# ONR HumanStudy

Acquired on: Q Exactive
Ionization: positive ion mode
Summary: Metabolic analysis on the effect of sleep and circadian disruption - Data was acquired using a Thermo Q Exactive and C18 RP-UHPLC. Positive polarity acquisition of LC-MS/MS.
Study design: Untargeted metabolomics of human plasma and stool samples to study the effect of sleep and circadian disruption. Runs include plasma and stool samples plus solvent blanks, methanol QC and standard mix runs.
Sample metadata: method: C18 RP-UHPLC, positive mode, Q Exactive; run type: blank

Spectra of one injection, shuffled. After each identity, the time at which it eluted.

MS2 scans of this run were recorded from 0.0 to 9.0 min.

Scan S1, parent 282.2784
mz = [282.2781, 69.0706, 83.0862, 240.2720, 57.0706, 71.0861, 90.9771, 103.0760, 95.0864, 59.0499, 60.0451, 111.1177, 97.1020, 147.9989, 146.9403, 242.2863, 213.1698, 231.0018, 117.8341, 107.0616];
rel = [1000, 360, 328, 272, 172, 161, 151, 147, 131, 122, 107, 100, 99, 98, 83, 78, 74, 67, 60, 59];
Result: Ion formula C18H36NO+; adduct and structure open. (p = 1.00). Observed at 7.32 min.
Candidates, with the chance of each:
- CCCCCCC=CCCCCCCCCNC(C)=O as [M+H]+ (in silico) (0.08)
- N-[(2S,3R)-3-hydroxyhexadecan-2-yl]acetamide, CCCCCCCCCCCCCC(O)C(C)NC(C)=O as [M+H-H2O]+ (0.04)
- other (0.88)

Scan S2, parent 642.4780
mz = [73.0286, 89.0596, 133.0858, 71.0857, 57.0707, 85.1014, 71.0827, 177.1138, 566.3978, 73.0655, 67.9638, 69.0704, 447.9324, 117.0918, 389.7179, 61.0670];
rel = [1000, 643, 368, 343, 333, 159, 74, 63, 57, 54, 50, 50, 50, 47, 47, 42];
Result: Assigned ions: 133.0858 C6H13O3+, 89.0596 C4H9O2+, 73.0286 C3H5O2+, 71.0857 C5H11+. Likely formula C32H64O11 ([M+NH4]+, ion C32H68NO11+). (p = 0.95). Observed at 5.63 min.
Candidates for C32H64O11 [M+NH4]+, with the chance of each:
- CCCCCCCCCCCCCOCCOCCOCCOCCOCCOCCOCCOCCOCCOC=O (in silico) (0.05)
- CCCCCCCCCCCCCC(=O)OCCOCCOCCOCCOCCOCCOCCOCCOCCO (0.04)
- CCCCCCCCCCCCOCCOCCOCCOCCOCCOCCOCCOCCOCCOC(C)=O (0.04)
- other (0.87)

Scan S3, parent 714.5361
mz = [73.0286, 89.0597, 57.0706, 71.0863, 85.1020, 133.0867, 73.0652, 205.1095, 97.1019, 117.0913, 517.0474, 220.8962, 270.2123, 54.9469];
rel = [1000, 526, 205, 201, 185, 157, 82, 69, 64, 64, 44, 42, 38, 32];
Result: Likely formula C36H72O12 ([M+NH4]+, ion C36H76NO12+). (p = 0.96). Observed at 5.77 min.

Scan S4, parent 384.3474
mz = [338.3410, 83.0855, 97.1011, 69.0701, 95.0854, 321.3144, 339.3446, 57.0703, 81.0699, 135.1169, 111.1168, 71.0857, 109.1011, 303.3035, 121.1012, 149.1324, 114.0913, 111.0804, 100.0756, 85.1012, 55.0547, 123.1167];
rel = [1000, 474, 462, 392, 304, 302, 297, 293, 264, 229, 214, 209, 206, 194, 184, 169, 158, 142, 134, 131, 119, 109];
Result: Peaks explained: 338.3410 C22H44NO+, 321.3144 C22H41O+, 97.1011 C7H13+, 95.0854 C7H11+, 83.0855 C6H11+, 69.0701 C5H9+. Likely formula C23H45NO3 ([M+H]+, ion C23H46NO3+). (p = 0.98). Observed at 5.69 min.

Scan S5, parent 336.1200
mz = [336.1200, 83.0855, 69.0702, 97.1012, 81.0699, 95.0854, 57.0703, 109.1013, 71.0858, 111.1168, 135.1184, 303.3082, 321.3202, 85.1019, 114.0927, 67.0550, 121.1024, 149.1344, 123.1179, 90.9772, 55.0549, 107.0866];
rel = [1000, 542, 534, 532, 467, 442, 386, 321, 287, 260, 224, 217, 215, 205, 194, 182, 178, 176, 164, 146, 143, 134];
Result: Ion formula C18H19NNaO4+; adduct and structure open. Another ion of the same compound would help confirm this. (p = 0.95). Observed at 5.71 min.

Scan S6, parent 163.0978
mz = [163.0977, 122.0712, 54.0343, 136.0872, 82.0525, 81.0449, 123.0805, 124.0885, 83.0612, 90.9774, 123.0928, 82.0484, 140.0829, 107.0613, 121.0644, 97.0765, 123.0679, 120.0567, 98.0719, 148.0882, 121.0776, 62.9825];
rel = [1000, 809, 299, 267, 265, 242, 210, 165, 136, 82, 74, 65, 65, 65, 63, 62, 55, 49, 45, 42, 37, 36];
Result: Ion formula C8H11N4+; adduct and structure open. (p = 1.00). Observed at 7.59 min.

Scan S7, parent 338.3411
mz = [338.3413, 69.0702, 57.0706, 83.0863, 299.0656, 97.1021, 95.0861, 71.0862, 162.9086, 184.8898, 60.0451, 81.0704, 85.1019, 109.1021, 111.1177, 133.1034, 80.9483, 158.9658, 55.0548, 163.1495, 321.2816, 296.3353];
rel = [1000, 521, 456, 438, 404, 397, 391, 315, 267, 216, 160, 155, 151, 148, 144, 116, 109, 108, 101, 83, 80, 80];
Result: Fragment formulas: 83.0863 C6H11+, 69.0702 C5H9+, 57.0706 C4H9+. Ion formula C22H44NO+; adduct and structure open. (p = 1.00). Observed at 5.49 min.

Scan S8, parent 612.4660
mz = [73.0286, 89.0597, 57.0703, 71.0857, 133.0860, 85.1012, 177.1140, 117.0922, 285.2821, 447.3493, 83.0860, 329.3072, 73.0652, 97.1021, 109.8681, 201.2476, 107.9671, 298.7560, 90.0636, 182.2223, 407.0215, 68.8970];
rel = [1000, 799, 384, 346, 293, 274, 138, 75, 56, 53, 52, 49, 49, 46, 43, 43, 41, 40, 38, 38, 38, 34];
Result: Likely formula C31H62O10 ([M+NH4]+, ion C31H66NO10+). (p = 0.96). Observed at 5.71 min.

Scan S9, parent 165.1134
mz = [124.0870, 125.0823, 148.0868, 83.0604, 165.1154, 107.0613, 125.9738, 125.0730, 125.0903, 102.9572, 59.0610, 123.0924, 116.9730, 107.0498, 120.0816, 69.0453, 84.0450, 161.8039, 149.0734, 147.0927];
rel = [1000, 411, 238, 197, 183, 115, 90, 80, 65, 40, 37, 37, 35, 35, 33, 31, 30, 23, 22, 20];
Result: Fragments: 148.0868 C8H10N3+, 125.0823 C5H9N4+, 124.0870 C6H10N3+, 107.0613 C6H7N2+, 83.0604 C4H7N2+. Ion formula C8H13N4+; adduct and structure open. (p = 1.00). Observed at 6.31 min.

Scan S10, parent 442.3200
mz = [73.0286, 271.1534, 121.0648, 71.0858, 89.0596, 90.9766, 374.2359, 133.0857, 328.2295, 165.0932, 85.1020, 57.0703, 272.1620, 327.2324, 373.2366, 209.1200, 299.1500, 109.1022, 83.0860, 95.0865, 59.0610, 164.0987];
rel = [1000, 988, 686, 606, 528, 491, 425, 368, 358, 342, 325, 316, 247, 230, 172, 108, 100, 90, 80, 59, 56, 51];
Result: Ion formula C24H44NO6+; adduct and structure open. (p = 0.90). Observed at 5.54 min.

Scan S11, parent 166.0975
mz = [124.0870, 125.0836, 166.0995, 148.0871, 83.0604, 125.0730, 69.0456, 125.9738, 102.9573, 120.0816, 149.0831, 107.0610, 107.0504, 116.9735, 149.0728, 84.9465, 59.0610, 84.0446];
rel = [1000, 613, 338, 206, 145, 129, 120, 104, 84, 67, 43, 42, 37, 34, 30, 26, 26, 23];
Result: Fragment formulas: 148.0871 C8H10N3+, 124.0870 C6H10N3+. Likely formula C8H11N3O ([M+H]+, ion C8H12N3O+). (p = 0.87). Observed at 6.05 min.
Candidates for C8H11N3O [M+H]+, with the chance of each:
- N-(2,5-dimethylpyrimidin-4-yl)acetamide, CC(=O)Nc1nc(C)ncc1C (in silico) (0.09)
- CC(=O)Nc1cnc(C)nc1C (in silico) (0.04)
- CC(=O)Nc1nc(C)cnc1C (in silico) (0.04)
- other (0.83)

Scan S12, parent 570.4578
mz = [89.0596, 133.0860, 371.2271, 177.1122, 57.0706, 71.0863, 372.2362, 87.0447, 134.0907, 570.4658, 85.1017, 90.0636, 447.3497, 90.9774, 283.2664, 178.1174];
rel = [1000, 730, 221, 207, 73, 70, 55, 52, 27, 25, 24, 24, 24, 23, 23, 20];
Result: Likely formula C29H60O9 ([M+NH4]+, ion C29H64NO9+). (p = 0.96). Observed at 5.51 min.
Candidates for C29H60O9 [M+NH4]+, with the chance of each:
- CCCCCCCCCCCC(C)OCCOCCOCCOCCOCCOCCOCCOCCO (0.26)
- CCCCCCCCCCCCCOCCOCCOCCOCCOCCOCCOCCOCCO (0.14)
- CCCCCCCCCCC(CC)OCCOCCOCCOCCOCCOCCOCCOCCO (in silico) (0.04)
- CCCCCCC(CCCCCC)OCCOCCOCCOCCOCCOCCOCCOCCO (in silico) (0.03)
- other (0.53)

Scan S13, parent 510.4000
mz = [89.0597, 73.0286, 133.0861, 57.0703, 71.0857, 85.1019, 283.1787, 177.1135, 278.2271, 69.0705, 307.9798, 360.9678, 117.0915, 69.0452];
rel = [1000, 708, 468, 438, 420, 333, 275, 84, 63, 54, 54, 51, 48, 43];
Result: Likely formula C26H52O8 ([M+NH4]+, ion C26H56NO8+). (p = 0.97). Observed at 5.66 min.
Candidates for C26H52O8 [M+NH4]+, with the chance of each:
- CCCCCCCCCCCCCOCCOCCOCCOCCOCCOCCOC=O (in silico) (0.05)
- CCCCCCCCCCCCCC(=O)OCCOCCOCCOCCOCCOCCO (0.05)
- other (0.90)
